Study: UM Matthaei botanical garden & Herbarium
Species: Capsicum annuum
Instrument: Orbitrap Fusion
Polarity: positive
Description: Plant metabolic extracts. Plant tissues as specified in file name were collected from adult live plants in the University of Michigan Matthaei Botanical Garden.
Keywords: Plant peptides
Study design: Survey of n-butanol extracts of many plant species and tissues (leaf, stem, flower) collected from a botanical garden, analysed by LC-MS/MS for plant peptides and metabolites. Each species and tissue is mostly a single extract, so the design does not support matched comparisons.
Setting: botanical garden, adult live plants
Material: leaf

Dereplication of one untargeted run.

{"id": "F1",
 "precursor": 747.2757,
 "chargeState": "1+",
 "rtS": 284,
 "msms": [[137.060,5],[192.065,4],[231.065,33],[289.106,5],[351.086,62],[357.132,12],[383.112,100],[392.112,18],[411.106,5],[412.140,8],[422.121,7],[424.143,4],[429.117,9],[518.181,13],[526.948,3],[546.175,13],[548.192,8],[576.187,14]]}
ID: Unassigned.

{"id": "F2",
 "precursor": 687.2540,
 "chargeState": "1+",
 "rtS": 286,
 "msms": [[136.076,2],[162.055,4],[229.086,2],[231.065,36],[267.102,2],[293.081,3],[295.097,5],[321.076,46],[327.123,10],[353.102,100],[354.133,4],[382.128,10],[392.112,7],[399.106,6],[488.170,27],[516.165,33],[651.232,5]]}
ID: Level 4: C23H41F3N4O16 | [M+H]+.
Peak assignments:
651.232 C23H38F3N4O14+ loss of 2 H2O
516.165 C15H29F3N3O13+
399.106 C10H21F2N2O12+
392.112 C11H20F2N3O10+
382.128 C10H22F2N3O10+
321.076 C19H13O5+
295.097 C18H15O4+
231.065 C13H11O4+
162.055 C9H8NO2+

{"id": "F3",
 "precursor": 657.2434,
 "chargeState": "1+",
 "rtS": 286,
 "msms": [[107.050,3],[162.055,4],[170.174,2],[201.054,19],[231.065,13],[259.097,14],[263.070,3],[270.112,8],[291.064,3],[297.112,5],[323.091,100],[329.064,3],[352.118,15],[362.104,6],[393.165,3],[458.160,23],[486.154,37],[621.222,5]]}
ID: Likely formula C36H36N2O10 ([M+H]+, ion C36H37N2O10+). Confidence 0.97.
Possible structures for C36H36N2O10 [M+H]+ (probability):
COc1cc(C2c3cc(O)c(OC)cc3C=C(C(=O)NCC(O)c3ccc(O)cc3)C2C(=O)NCC(O)c2ccc(O)cc2)ccc1O (in silico), p=9%
COc1cc(C2Oc3c(OC)cc(C=CC(=O)NCC(O)c4ccc(O)cc4)cc3C2C(=O)NCC(O)c2ccc(O)cc2)ccc1O (in silico), p=4%
not listed, p=87%
Peak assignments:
621.222 C36H33N2O8+ loss of 2 H2O
486.154 C28H24NO7+
458.160 C27H24NO6+
362.104 C21H16NO5+
352.118 C20H18NO5+
323.091 C19H15O5+
297.112 C18H17O4+
270.112 C16H16NO3+
259.097 C15H15O4+
231.065 C13H11O4+
201.054 C12H9O3+

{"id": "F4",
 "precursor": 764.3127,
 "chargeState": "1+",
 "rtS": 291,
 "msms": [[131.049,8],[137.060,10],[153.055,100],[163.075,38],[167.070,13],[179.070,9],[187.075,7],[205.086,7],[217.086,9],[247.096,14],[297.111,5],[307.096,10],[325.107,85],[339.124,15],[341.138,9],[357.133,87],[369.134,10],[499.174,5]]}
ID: Likely formula C37H46O16 ([M+NH4]+, ion C37H50NO16+). Confidence 0.95.
Possible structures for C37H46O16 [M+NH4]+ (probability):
COc1cc(C(O)C(CO)Oc2c(OC)cc(C3Oc4c(OC)cc(C=CCO)cc4C3COC3OC(CO)C(O)C(O)C3O)cc2OC)ccc1O, p=12%
COc1cc(C(O)C(CO)Oc2c(OC)cc(C3Oc4c(OC)cc(C=CCO)cc4C3CO)cc2OC)ccc1OC1OC(CO)C(O)C(O)C1O (in silico), p=3%
not listed, p=85%
Peak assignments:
369.134 C21H21O6+
357.133 C20H21O6+
341.138 C20H21O5+
339.124 C20H19O5+
325.107 C19H17O5+
307.096 C19H15O4+
297.111 C18H17O4+
247.096 C14H15O4+
217.086 C13H13O3+
205.086 C12H13O3+
187.075 C12H11O2+
179.070 C10H11O3+
167.070 C9H11O3+
163.075 C10H11O2+
153.055 C8H9O3+
137.060 C8H9O2+
131.049 C9H7O+

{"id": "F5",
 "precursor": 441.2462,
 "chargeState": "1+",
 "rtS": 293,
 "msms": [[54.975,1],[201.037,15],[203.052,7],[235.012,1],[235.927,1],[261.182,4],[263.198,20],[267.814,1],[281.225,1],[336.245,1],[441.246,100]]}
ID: Likely formula C21H38O8 ([M+Na]+, ion C21H38NaO8+). Confidence 0.98.
Peak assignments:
441.246 precursor
263.198 C15H28NaO2+
261.182 C15H26NaO2+
203.052 C6H12NaO6+
201.037 C6H10NaO6+

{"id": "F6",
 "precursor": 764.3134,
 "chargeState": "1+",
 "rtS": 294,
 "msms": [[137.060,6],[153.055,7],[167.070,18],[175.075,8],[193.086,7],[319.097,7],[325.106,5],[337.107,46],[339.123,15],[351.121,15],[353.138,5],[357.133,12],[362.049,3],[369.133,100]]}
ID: Likely formula C37H46O16 ([M+NH4]+, ion C37H50NO16+). Confidence 0.91.
Peak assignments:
369.133 C21H21O6+
357.133 C20H21O6+
353.138 C21H21O5+
339.123 C20H19O5+
337.107 C20H17O5+
325.106 C19H17O5+
319.097 C20H15O4+
193.086 C11H13O3+
175.075 C11H11O2+
167.070 C9H11O3+
153.055 C8H9O3+
137.060 C8H9O2+

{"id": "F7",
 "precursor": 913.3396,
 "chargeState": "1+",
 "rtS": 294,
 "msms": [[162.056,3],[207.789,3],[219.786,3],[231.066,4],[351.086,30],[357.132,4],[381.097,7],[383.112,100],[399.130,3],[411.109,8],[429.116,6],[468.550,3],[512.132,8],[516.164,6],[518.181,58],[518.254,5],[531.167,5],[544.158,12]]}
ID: Unknown.

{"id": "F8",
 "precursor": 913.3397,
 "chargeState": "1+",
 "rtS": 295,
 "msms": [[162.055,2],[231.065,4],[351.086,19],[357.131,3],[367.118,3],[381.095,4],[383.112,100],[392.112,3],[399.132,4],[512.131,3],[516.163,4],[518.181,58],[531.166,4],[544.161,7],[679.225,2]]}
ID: No confident match or formula.
